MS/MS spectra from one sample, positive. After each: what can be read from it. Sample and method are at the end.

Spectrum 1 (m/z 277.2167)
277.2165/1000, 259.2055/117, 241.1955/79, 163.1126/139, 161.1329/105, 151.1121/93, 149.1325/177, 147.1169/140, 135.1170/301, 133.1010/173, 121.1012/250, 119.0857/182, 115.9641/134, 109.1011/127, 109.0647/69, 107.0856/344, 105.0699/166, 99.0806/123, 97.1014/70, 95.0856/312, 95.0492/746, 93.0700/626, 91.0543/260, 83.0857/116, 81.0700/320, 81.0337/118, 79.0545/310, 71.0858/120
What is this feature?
The ion is C18H29O2+. Estimated probability 1.00. Retention time: 13.5 min.
Assigned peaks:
  277.2165 precursor
  259.2055 C18H27O+ (H2O lost)
  241.1955 C18H25+ (2 H2O lost)
  163.1126 C11H15O+ (C7H14O lost)
  161.1329 C12H17+ (C6H12O2 lost)
  151.1121 C10H15O+ (C8H14O lost)
  149.1325 C11H17+ (C7H12O2 lost)
  147.1169 C11H15+ (C7H14O2 lost)
  133.1010 C10H13+ (C8H16O2 lost)
  119.0857 C9H11+ (C9H18O2 lost)
  109.1011 C8H13+ (C10H16O2 lost)
  109.0647 C7H9O+ (C11H20O lost)
  107.0856 C8H11+ (C10H18O2 lost)
  105.0699 C8H9+ (C10H20O2 lost)
  99.0806 C6H11O+ (C12H18O lost)
  97.1014 C7H13+ (C11H16O2 lost)
  95.0856 C7H11+ (C11H18O2 lost)
  95.0492 C6H7O+ (C12H22O lost)
  93.0700 C7H9+ (C11H20O2 lost)
  91.0543 C7H7+ (C11H22O2 lost)
  83.0857 C6H11+ (C12H18O2 lost)
  81.0700 C6H9+ (C12H20O2 lost)
  81.0337 C5H5O+ (C13H24O lost)
  79.0545 C6H7+ (C12H22O2 lost)
  71.0858 C5H11+

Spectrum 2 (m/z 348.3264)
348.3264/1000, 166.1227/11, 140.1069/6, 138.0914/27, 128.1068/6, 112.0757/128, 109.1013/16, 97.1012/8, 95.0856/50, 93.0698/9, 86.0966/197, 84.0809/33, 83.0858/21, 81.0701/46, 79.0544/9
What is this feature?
The ion is C23H42NO+. Likely class: Piperidines. Estimated probability 1.00. Retention time: 13.4 min.
Assigned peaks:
  348.3264 precursor
  166.1227 C10H16NO+ (C13H26 lost)
  138.0914 C8H12NO+
  112.0757 C6H10NO+
  109.1013 C8H13+
  97.1012 C7H13+
  95.0856 C7H11+
  93.0698 C7H9+
  86.0966 C5H12N+
  84.0809 C5H10N+
  83.0858 C6H11+
  81.0701 C6H9+
  79.0544 C6H7+

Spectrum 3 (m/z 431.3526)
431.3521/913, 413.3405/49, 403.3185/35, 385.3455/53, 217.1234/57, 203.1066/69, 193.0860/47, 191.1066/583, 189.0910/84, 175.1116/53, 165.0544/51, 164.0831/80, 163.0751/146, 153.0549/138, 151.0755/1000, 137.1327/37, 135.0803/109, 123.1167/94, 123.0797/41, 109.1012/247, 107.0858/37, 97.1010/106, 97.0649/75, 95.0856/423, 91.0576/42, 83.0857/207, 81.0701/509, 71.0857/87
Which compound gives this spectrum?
The ion is C28H47O3+. Estimated probability 1.00. Retention time: 13.6 min.
Assigned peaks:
  431.3521 precursor
  413.3405 C28H45O2+ (H2O lost)
  385.3455 C27H45O+ (CH2O2 lost)
  203.1066 C13H15O2+
  193.0860 C11H13O3+
  191.1066 C12H15O2+
  189.0910 C12H13O2+
  175.1116 C12H15O+
  165.0544 C9H9O3+
  163.0751 C10H11O2+
  153.0549 C8H9O3+
  151.0755 C9H11O2+
  135.0803 C9H11O+
  123.1167 C9H15+
  123.0797 C8H11O+
  109.1012 C8H13+
  97.1010 C7H13+
  97.0649 C6H9O+
  95.0856 C7H11+
  83.0857 C6H11+
  81.0701 C6H9+
  71.0857 C5H11+

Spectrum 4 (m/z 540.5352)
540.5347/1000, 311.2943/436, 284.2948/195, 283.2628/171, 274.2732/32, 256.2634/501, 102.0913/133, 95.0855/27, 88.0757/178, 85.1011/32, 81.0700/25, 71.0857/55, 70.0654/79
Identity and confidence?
The ion is C34H70NO3+. Estimated probability 0.99. Retention time: 14.1 min.
Assigned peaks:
  540.5347 precursor
  311.2943 C20H39O2+
  284.2948 C18H38NO+
  283.2628 C18H35O2+
  256.2634 C16H34NO+
  102.0913 C5H12NO+
  95.0855 C7H11+
  88.0757 C4H10NO+
  85.1011 C6H13+
  81.0700 C6H9+
  71.0857 C5H11+
  70.0654 C4H8N+

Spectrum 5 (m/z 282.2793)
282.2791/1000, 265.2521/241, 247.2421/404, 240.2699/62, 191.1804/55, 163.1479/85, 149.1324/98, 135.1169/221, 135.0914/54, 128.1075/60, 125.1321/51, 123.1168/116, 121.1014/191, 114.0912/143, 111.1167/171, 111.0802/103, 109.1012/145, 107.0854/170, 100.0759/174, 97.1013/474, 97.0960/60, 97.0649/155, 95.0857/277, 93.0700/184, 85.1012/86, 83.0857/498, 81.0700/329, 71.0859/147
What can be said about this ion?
The ion is C18H36NO+. Likely class: Fatty Acyls. May be an in-source fragment. Estimated probability 1.00. Retention time: 14.4 min.
Assigned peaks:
  282.2791 precursor
  265.2521 C18H33O+ (NH3 lost)
  247.2421 C18H31+ (H2O + NH3 lost)
  149.1324 C11H17+ (C7H19NO lost)
  128.1075 C7H14NO+ (C11H22 lost)
  125.1321 C9H17+ (C9H19NO lost)
  123.1168 C9H15+ (C9H21NO lost)
  114.0912 C6H12NO+ (C12H24 lost)
  111.1167 C8H15+ (C10H21NO lost)
  111.0802 C7H11O+ (C11H25N lost)
  109.1012 C8H13+ (C10H23NO lost)
  107.0854 C8H11+ (C10H25NO lost)
  100.0759 C5H10NO+ (C13H26 lost)
  97.1013 C7H13+ (C11H23NO lost)
  97.0649 C6H9O+ (C12H27N lost)
  95.0857 C7H11+ (C11H25NO lost)
  93.0700 C7H9+ (C11H27NO lost)
  85.1012 C6H13+ (C12H23NO lost)
  83.0857 C6H11+ (C12H25NO lost)
  81.0700 C6H9+
  71.0859 C5H11+

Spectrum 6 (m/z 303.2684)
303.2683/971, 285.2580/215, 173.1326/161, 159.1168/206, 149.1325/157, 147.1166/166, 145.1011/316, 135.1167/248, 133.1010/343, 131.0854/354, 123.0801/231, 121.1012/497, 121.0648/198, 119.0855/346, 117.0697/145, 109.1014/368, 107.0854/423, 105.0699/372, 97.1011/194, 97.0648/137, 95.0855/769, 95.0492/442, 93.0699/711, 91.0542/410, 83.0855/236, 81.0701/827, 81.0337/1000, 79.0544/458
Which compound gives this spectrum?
The ion is C21H35O+. Estimated probability 1.00. Retention time: 14.0 min.
Possible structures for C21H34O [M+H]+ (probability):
  2-[(8Z,11Z)-heptadeca-8,11-dienyl]furan, CCCCCC=CCC=CCCCCCCCc1ccco1 0.11
  something else 0.89
Assigned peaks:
  303.2683 precursor
  285.2580 C21H33+ (H2O lost)
  173.1326 C13H17+ (C8H18O lost)
  159.1168 C12H15+ (C9H20O lost)
  149.1325 C11H17+ (C10H18O lost)
  147.1166 C11H15+ (C10H20O lost)
  145.1011 C11H13+ (C10H22O lost)
  133.1010 C10H13+ (C11H22O lost)
  131.0854 C10H11+ (C11H24O lost)
  123.0801 C8H11O+ (C13H24 lost)
  121.0648 C8H9O+ (C13H26 lost)
  119.0855 C9H11+ (C12H24O lost)
  117.0697 C9H9+ (C12H26O lost)
  109.1014 C8H13+ (C13H22O lost)
  107.0854 C8H11+ (C13H24O lost)
  105.0699 C8H9+ (C13H26O lost)
  97.1011 C7H13+
  97.0648 C6H9O+
  95.0855 C7H11+
  95.0492 C6H7O+
  93.0699 C7H9+
  91.0542 C7H7+
  83.0855 C6H11+
  81.0701 C6H9+
  81.0337 C5H5O+
  79.0544 C6H7+

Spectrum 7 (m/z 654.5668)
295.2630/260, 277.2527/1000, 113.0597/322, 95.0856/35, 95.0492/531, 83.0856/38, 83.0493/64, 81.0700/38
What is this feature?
C39H76NO6+ fits the precursor and fragments; [M+NH4]+ of C39H72O6. Structure not assigned. Retention time: 13.9 min.
Assigned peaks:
  295.2630 C19H35O2+
  277.2527 C19H33O+
  113.0597 C6H9O2+
  95.0492 C6H7O+
  83.0493 C5H7O+

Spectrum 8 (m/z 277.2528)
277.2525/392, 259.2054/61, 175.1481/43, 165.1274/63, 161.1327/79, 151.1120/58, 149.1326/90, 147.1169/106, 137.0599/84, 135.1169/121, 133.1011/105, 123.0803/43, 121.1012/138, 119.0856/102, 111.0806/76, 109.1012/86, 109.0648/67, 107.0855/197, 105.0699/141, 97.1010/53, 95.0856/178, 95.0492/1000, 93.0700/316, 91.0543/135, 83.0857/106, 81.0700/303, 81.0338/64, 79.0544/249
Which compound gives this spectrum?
The ion is C19H33O+. Estimated probability 1.00. Retention time: 13.6 min.
Assigned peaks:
  277.2525 precursor
  175.1481 C13H19+ (C6H14O lost)
  165.1274 C11H17O+ (C8H16 lost)
  161.1327 C12H17+ (C7H16O lost)
  151.1120 C10H15O+ (C9H18 lost)
  149.1326 C11H17+ (C8H16O lost)
  147.1169 C11H15+ (C8H18O lost)
  133.1011 C10H13+ (C9H20O lost)
  123.0803 C8H11O+ (C11H22 lost)
  119.0856 C9H11+ (C10H22O lost)
  111.0806 C7H11O+ (C12H22 lost)
  109.1012 C8H13+ (C11H20O lost)
  109.0648 C7H9O+ (C12H24 lost)
  107.0855 C8H11+ (C11H22O lost)
  105.0699 C8H9+ (C11H24O lost)
  97.1010 C7H13+ (C12H20O lost)
  95.0856 C7H11+ (C12H22O lost)
  95.0492 C6H7O+ (C13H26 lost)
  93.0700 C7H9+ (C12H24O lost)
  91.0543 C7H7+ (C12H26O lost)
  83.0857 C6H11+ (C13H22O lost)
  81.0700 C6H9+ (C13H24O lost)
  81.0338 C5H5O+ (C14H28 lost)
  79.0544 C6H7+ (C13H26O lost)

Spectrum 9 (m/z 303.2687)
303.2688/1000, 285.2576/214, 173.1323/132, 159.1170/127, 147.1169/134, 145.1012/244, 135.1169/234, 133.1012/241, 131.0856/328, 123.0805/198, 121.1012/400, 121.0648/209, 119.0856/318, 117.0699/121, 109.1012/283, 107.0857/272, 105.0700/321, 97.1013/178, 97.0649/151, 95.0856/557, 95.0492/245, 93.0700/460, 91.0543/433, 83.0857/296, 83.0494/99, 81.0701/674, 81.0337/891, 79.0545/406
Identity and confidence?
The ion is C21H35O+. Estimated probability 1.00. Retention time: 13.5 min.
Possible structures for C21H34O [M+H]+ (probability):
  2-[(8Z,11Z)-heptadeca-8,11-dienyl]furan, CCCCCC=CCC=CCCCCCCCc1ccco1 0.11
  something else 0.89
Assigned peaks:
  303.2688 precursor
  285.2576 C21H33+ (H2O lost)
  173.1323 C13H17+ (C8H18O lost)
  159.1170 C12H15+ (C9H20O lost)
  147.1169 C11H15+ (C10H20O lost)
  145.1012 C11H13+ (C10H22O lost)
  133.1012 C10H13+ (C11H22O lost)
  131.0856 C10H11+ (C11H24O lost)
  123.0805 C8H11O+ (C13H24 lost)
  121.0648 C8H9O+ (C13H26 lost)
  119.0856 C9H11+ (C12H24O lost)
  117.0699 C9H9+ (C12H26O lost)
  109.1012 C8H13+ (C13H22O lost)
  107.0857 C8H11+ (C13H24O lost)
  105.0700 C8H9+ (C13H26O lost)
  97.1013 C7H13+
  97.0649 C6H9O+
  95.0856 C7H11+
  95.0492 C6H7O+
  93.0700 C7H9+
  91.0543 C7H7+
  83.0857 C6H11+
  83.0494 C5H7O+
  81.0701 C6H9+
  81.0337 C5H5O+
  79.0545 C6H7+

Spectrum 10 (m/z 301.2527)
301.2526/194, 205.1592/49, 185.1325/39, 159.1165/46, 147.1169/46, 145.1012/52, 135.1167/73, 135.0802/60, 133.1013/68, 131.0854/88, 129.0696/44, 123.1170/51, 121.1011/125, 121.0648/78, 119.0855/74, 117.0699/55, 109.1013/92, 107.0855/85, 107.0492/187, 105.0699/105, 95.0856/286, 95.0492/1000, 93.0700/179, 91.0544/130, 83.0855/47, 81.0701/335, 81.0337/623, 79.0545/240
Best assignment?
The ion is C21H33O+. Estimated probability 0.99. Retention time: 14.3 min.
Possible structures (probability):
  2-[(1E,8Z,11Z)-heptadeca-1,8,11-trienyl]furan, CCCCCC=CCC=CCCCCCC=Cc1ccco1 as [M+H]+ 0.44
  1,4-Epoxy-16-hydroxyheneicos-1,3,12,14-tetraene, CCCCCC(O)C=CC=CCCCCCCCc1ccco1 as [M+H-H2O]+ 0.09
  something else 0.47
Assigned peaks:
  301.2526 precursor
  205.1592 C14H21O+ (C7H12 lost)
  159.1165 C12H15+ (C9H18O lost)
  147.1169 C11H15+ (C10H18O lost)
  145.1012 C11H13+ (C10H20O lost)
  135.0802 C9H11O+ (C12H22 lost)
  133.1013 C10H13+ (C11H20O lost)
  131.0854 C10H11+ (C11H22O lost)
  129.0696 C10H9+ (C11H24O lost)
  123.1170 C9H15+ (C12H18O lost)
  121.0648 C8H9O+ (C13H24 lost)
  119.0855 C9H11+ (C12H22O lost)
  117.0699 C9H9+ (C12H24O lost)
  109.1013 C8H13+ (C13H20O lost)
  107.0855 C8H11+ (C13H22O lost)
  107.0492 C7H7O+ (C14H26 lost)
  105.0699 C8H9+ (C13H24O lost)
  95.0856 C7H11+
  95.0492 C6H7O+
  93.0700 C7H9+
  91.0544 C7H7+
  83.0855 C6H11+
  81.0701 C6H9+
  81.0337 C5H5O+
  79.0545 C6H7+

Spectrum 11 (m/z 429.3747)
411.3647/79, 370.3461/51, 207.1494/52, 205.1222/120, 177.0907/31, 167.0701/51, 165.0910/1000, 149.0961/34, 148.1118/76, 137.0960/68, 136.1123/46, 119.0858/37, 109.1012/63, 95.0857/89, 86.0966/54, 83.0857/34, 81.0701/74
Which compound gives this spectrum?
The ion is C29H49O2+. Estimated probability 0.99. Retention time: 13.3 min.
Possible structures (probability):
  Cc1c(C)c2c(c(C)c1O)CCC(C)(C=CCC(C)CCCC(C)CCCC(C)C)O2 as [M+H]+ 0.15
  Cc1c(C)c2c(c(C)c1O)CCC(C)(CCCC(C)CCCC(C)CCCC(C)(C)O)O2 as [M+H-H2O]+ 0.06
  Cc1c(C)c2c(c(C)c1O)CCC(C)(CCCC(C)CC(O)CC(C)CCCC(C)C)O2 as [M+H-H2O]+ 0.03
  something else 0.76
Assigned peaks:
  205.1222 C13H17O2+
  165.0910 C10H13O2+
  137.0960 C9H13O+
  109.1012 C8H13+
  95.0857 C7H11+
  81.0701 C6H9+

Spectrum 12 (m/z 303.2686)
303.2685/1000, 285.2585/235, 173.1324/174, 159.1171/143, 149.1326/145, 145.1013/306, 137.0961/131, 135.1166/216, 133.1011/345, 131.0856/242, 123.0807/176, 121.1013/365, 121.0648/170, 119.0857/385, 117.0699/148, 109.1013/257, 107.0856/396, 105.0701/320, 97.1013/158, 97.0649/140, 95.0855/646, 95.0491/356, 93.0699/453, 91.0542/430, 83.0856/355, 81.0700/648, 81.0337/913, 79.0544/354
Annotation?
The ion is C21H35O+. Estimated probability 1.00. Retention time: 13.2 min.
Possible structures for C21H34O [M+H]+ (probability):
  2-[(8Z,11Z)-heptadeca-8,11-dienyl]furan, CCCCCC=CCC=CCCCCCCCc1ccco1 0.11
  something else 0.89
Assigned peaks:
  303.2685 precursor
  285.2585 C21H33+ (H2O lost)
  173.1324 C13H17+ (C8H18O lost)
  159.1171 C12H15+ (C9H20O lost)
  149.1326 C11H17+ (C10H18O lost)
  145.1013 C11H13+ (C10H22O lost)
  137.0961 C9H13O+ (C12H22 lost)
  133.1011 C10H13+ (C11H22O lost)
  131.0856 C10H11+ (C11H24O lost)
  123.0807 C8H11O+ (C13H24 lost)
  121.0648 C8H9O+ (C13H26 lost)
  119.0857 C9H11+ (C12H24O lost)
  117.0699 C9H9+ (C12H26O lost)
  109.1013 C8H13+ (C13H22O lost)
  107.0856 C8H11+ (C13H24O lost)
  105.0701 C8H9+ (C13H26O lost)
  97.1013 C7H13+
  97.0649 C6H9O+
  95.0855 C7H11+
  95.0491 C6H7O+
  93.0699 C7H9+
  91.0542 C7H7+
  83.0856 C6H11+
  81.0700 C6H9+
  81.0337 C5H5O+
  79.0544 C6H7+

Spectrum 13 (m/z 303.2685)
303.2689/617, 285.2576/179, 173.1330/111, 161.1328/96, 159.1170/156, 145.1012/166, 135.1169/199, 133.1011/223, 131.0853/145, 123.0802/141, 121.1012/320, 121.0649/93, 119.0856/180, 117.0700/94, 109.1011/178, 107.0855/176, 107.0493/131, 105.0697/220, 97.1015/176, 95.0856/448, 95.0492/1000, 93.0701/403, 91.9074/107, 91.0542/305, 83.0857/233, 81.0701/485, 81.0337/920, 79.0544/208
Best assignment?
The ion is C21H35O+. Estimated probability 1.00. Retention time: 14.2 min.
Possible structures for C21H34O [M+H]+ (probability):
  2-[(8Z,11Z)-heptadeca-8,11-dienyl]furan, CCCCCC=CCC=CCCCCCCCc1ccco1 0.11
  something else 0.89
Assigned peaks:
  303.2689 precursor
  285.2576 C21H33+ (H2O lost)
  173.1330 C13H17+ (C8H18O lost)
  161.1328 C12H17+ (C9H18O lost)
  159.1170 C12H15+ (C9H20O lost)
  145.1012 C11H13+ (C10H22O lost)
  133.1011 C10H13+ (C11H22O lost)
  131.0853 C10H11+ (C11H24O lost)
  123.0802 C8H11O+ (C13H24 lost)
  121.0649 C8H9O+ (C13H26 lost)
  119.0856 C9H11+ (C12H24O lost)
  117.0700 C9H9+ (C12H26O lost)
  109.1011 C8H13+ (C13H22O lost)
  107.0855 C8H11+ (C13H24O lost)
  107.0493 C7H7O+ (C14H28 lost)
  105.0697 C8H9+ (C13H26O lost)
  97.1015 C7H13+
  95.0856 C7H11+
  95.0492 C6H7O+
  93.0701 C7H9+
  91.0542 C7H7+
  83.0857 C6H11+
  81.0701 C6H9+
  81.0337 C5H5O+
  79.0544 C6H7+

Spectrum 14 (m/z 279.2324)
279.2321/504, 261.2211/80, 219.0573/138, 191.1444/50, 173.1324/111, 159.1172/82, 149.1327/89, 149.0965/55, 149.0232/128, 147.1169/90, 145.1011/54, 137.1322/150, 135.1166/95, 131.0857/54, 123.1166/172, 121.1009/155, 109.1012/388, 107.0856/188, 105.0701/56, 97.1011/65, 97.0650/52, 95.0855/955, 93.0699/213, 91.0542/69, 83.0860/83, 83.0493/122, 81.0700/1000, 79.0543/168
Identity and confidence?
Level 3: C18H30O2 | [M+H]+ | FA 18:3 or isomer. Retention time: 13.2 min.
Assigned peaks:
  279.2321 precursor
  261.2211 C18H29O+ (H2O lost)
  149.1327 C11H17+ (C7H14O2 lost)
  147.1169 C11H15+ (C7H16O2 lost)
  145.1011 C11H13+ (C7H18O2 lost)
  137.1322 C10H17+ (C8H14O2 lost)
  131.0857 C10H11+ (C8H20O2 lost)
  123.1166 C9H15+ (C9H16O2 lost)
  109.1012 C8H13+ (C10H18O2 lost)
  107.0856 C8H11+ (C10H20O2 lost)
  105.0701 C8H9+ (C10H22O2 lost)
  97.0650 C6H9O+ (C12H22O lost)
  95.0855 C7H11+ (C11H20O2 lost)
  93.0699 C7H9+ (C11H22O2 lost)
  81.0700 C6H9+ (C12H22O2 lost)
  79.0543 C6H7+

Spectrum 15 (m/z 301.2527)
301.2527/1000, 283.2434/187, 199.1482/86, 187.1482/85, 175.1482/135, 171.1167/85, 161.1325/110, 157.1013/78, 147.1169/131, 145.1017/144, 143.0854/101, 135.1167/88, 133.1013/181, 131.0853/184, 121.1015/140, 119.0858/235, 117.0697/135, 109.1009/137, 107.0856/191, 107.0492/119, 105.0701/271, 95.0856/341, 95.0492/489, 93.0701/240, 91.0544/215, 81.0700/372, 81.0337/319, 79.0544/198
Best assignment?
The ion is C21H33O+. Estimated probability 0.99. Retention time: 13.6 min.
Possible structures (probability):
  2-[(1E,8Z,11Z)-heptadeca-1,8,11-trienyl]furan, CCCCCC=CCC=CCCCCCC=Cc1ccco1 as [M+H]+ 0.44
  1,4-Epoxy-16-hydroxyheneicos-1,3,12,14-tetraene, CCCCCC(O)C=CC=CCCCCCCCc1ccco1 as [M+H-H2O]+ 0.09
  something else 0.47
Assigned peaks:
  301.2527 precursor
  199.1482 C15H19+ (C6H14O lost)
  187.1482 C14H19+ (C7H14O lost)
  175.1482 C13H19+ (C8H14O lost)
  171.1167 C13H15+ (C8H18O lost)
  161.1325 C12H17+ (C9H16O lost)
  157.1013 C12H13+ (C9H20O lost)
  147.1169 C11H15+ (C10H18O lost)
  145.1017 C11H13+ (C10H20O lost)
  143.0854 C11H11+ (C10H22O lost)
  133.1013 C10H13+ (C11H20O lost)
  131.0853 C10H11+ (C11H22O lost)
  119.0858 C9H11+ (C12H22O lost)
  117.0697 C9H9+ (C12H24O lost)
  109.1009 C8H13+ (C13H20O lost)
  107.0856 C8H11+ (C13H22O lost)
  107.0492 C7H7O+ (C14H26 lost)
  105.0701 C8H9+ (C13H24O lost)
  95.0856 C7H11+
  95.0492 C6H7O+
  93.0701 C7H9+
  91.0544 C7H7+
  81.0700 C6H9+
  81.0337 C5H5O+
  79.0544 C6H7+

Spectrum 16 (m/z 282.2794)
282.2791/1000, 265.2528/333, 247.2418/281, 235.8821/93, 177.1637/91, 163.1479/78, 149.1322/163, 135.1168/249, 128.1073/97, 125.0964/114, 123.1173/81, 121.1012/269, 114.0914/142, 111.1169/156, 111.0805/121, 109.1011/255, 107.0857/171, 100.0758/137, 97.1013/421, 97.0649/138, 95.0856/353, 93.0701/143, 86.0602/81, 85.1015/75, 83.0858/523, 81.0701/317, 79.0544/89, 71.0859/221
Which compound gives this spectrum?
The ion is C18H36NO+. Estimated probability 1.00. Retention time: 13.6 min.
Assigned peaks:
  282.2791 precursor
  265.2528 C18H33O+ (NH3 lost)
  247.2418 C18H31+ (H2O + NH3 lost)
  149.1322 C11H17+ (C7H19NO lost)
  128.1073 C7H14NO+ (C11H22 lost)
  125.0964 C8H13O+ (C10H23N lost)
  123.1173 C9H15+ (C9H21NO lost)
  114.0914 C6H12NO+ (C12H24 lost)
  111.1169 C8H15+ (C10H21NO lost)
  111.0805 C7H11O+ (C11H25N lost)
  109.1011 C8H13+ (C10H23NO lost)
  107.0857 C8H11+ (C10H25NO lost)
  100.0758 C5H10NO+ (C13H26 lost)
  97.1013 C7H13+ (C11H23NO lost)
  97.0649 C6H9O+ (C12H27N lost)
  95.0856 C7H11+ (C11H25NO lost)
  93.0701 C7H9+ (C11H27NO lost)
  86.0602 C4H8NO+ (C14H28 lost)
  85.1015 C6H13+ (C12H23NO lost)
  83.0858 C6H11+ (C12H25NO lost)
  81.0701 C6H9+
  79.0544 C6H7+
  71.0859 C5H11+

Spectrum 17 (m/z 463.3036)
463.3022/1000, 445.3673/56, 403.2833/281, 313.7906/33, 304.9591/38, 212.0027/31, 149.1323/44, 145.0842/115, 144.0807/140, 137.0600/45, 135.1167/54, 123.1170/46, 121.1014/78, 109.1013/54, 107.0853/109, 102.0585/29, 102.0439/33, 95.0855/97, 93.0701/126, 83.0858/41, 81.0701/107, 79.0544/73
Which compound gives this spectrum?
Likely formula C25H44O6 ([M+Na]+, ion C25H44NaO6+). Another ion of the same compound would help confirm this. Estimated probability 0.92. Retention time: 13.3 min.
Assigned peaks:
  463.3022 precursor
  149.1323 C11H17+
  137.0600 C8H9O2+
  123.1170 C9H15+
  109.1013 C8H13+
  107.0853 C8H11+
  95.0855 C7H11+
  93.0701 C7H9+
  83.0858 C6H11+
  81.0701 C6H9+
  79.0544 C6H7+

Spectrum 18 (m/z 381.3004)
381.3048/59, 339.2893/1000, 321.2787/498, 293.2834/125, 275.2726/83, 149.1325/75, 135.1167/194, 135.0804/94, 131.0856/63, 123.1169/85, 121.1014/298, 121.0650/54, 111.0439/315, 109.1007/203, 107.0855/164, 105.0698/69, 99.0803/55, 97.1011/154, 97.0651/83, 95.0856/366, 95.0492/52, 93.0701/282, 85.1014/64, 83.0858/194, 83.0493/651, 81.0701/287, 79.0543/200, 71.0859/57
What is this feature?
The ion is C23H41O4+. Estimated probability 0.98. Retention time: 13.2 min.
Assigned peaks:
  339.2893 C21H39O3+ (C2H2O lost)
  321.2787 C21H37O2+ (C2H4O2 lost)
  293.2834 C20H37O+ (C3H4O3 lost)
  275.2726 C20H35+ (C3H6O4 lost)
  149.1325 C11H17+
  135.0804 C9H11O+
  131.0856 C10H11+
  123.1169 C9H15+
  121.0650 C8H9O+
  111.0439 C6H7O2+
  109.1007 C8H13+
  107.0855 C8H11+
  105.0698 C8H9+
  99.0803 C6H11O+
  97.1011 C7H13+
  97.0651 C6H9O+
  95.0856 C7H11+
  95.0492 C6H7O+
  93.0701 C7H9+
  85.1014 C6H13+
  83.0858 C6H11+
  83.0493 C5H7O+
  81.0701 C6H9+
  79.0543 C6H7+
  71.0859 C5H11+

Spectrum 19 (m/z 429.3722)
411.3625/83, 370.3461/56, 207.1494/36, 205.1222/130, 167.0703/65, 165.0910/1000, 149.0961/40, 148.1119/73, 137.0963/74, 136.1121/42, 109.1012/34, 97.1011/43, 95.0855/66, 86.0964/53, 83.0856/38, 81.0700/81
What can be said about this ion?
The ion is C29H49O2+. Estimated probability 0.99. Retention time: 13.3 min.
Possible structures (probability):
  Cc1c(C)c2c(c(C)c1O)CCC(C)(C=CCC(C)CCCC(C)CCCC(C)C)O2 as [M+H]+ 0.15
  Cc1c(C)c2c(c(C)c1O)CCC(C)(CCCC(C)CCCC(C)CCCC(C)(C)O)O2 as [M+H-H2O]+ 0.06
  Cc1c(C)c2c(c(C)c1O)CCC(C)(CCCC(C)CC(O)CC(C)CCCC(C)C)O2 as [M+H-H2O]+ 0.03
  something else 0.76
Assigned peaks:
  411.3625 C29H47O+ (H2O lost)
  205.1222 C13H17O2+
  165.0910 C10H13O2+
  149.0961 C10H13O+
  137.0963 C9H13O+
  97.1011 C7H13+
  95.0855 C7H11+
  81.0700 C6H9+

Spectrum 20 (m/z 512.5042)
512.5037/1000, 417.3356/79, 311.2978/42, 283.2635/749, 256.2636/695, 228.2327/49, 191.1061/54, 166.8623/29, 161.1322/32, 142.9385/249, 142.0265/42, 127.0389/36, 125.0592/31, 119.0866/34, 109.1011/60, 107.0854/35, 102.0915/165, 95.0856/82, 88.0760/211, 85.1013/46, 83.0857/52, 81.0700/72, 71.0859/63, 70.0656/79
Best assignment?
The ion is C32H66NO3+. Estimated probability 0.99. Retention time: 13.5 min.
Assigned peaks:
  512.5037 precursor
  283.2635 C18H35O2+
  256.2636 C16H34NO+
  228.2327 C14H30NO+
  161.1322 C12H17+
  125.0592 C7H9O2+
  119.0866 C9H11+
  109.1011 C8H13+
  107.0854 C8H11+
  102.0915 C5H12NO+
  95.0856 C7H11+
  88.0760 C4H10NO+
  85.1013 C6H13+
  83.0857 C6H11+
  81.0700 C6H9+
  71.0859 C5H11+
  70.0656 C4H8N+

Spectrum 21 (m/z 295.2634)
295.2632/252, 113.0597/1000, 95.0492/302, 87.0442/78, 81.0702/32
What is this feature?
The ion is C19H35O2+. Estimated probability 0.99. Retention time: 14.1 min.
Assigned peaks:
  295.2632 precursor
  113.0597 C6H9O2+ (C13H26 lost)
  95.0492 C6H7O+
  87.0442 C4H7O2+

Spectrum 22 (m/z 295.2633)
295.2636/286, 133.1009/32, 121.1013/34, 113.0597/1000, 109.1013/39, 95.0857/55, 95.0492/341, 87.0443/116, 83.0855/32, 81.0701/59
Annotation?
The ion is C19H35O2+. Estimated probability 0.99. Retention time: 13.9 min.
Assigned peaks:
  295.2636 precursor
  113.0597 C6H9O2+ (C13H26 lost)
  95.0857 C7H11+
  95.0492 C6H7O+
  87.0443 C4H7O2+
  81.0701 C6H9+

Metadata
The study covers: Homo sapiens, Solanum lycopersicum
Mass spectrometer: Q Exactive
Preparation in this study: Extraction in 70/30 MeOH/water, Oasis HLB SPE, resuspended with amitriptyline internal standard. UHPLC Kinetex C18 or C18 polar column, water/acetonitrile with formic acid, Q Exactive positive mode, data-dependent MS2.
Study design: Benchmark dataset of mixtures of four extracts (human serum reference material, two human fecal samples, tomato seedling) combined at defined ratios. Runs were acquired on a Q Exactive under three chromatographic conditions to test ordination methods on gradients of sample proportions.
Extract: 70/30 methanol/water, SPE
Method: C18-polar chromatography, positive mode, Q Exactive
Material: mixture of extracts
Group: mixture percent fecal 1_fecal 2_tomato_serum: 50_50_0_0
Project: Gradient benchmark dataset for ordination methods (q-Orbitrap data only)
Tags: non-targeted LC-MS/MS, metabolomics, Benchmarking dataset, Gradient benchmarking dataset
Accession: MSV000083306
